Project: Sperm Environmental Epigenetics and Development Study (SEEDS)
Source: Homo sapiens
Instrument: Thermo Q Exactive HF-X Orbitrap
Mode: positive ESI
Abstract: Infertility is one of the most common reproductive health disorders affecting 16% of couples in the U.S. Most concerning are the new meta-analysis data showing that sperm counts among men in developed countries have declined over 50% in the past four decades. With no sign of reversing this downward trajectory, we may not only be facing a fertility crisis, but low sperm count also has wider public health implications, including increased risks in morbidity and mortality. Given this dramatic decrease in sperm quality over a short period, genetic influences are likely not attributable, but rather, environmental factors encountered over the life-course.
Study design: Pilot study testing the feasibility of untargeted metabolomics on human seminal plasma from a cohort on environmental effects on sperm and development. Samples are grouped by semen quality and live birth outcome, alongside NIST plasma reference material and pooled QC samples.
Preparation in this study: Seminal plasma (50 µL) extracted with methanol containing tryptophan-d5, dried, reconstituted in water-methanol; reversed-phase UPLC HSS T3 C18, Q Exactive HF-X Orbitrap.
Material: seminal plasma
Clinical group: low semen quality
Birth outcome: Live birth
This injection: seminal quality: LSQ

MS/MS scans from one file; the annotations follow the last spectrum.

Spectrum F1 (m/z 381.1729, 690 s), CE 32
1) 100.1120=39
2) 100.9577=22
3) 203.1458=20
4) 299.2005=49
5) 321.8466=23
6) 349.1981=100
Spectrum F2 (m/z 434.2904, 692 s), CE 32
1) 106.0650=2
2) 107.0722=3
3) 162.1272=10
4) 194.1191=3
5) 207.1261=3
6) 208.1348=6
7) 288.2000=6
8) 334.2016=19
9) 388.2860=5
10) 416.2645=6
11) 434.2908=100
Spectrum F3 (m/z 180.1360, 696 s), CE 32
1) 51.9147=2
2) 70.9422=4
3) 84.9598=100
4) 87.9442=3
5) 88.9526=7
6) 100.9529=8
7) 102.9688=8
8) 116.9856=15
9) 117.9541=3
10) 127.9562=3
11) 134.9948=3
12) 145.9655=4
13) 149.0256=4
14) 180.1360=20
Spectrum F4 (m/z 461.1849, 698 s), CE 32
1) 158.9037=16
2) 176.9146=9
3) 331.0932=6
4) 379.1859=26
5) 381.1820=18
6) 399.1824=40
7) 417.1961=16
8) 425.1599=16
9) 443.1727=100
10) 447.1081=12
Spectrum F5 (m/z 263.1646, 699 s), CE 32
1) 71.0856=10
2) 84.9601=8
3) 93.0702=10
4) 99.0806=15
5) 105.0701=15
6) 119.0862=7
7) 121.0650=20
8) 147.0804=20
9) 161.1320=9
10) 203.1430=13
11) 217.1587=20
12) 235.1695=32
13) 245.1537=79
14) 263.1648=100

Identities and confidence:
F1 (381.1729): No annotation.
F2 (434.2904): Composition C25H40NO5+; not identified further.
F3 (180.1360): No annotation.
F4 (461.1849): Formula C23H21FN8O2 ([M+H]+), rings plus double bonds: 17. No structure assigned.
F5 (263.1646): Composition C16H23O3+; not identified further.
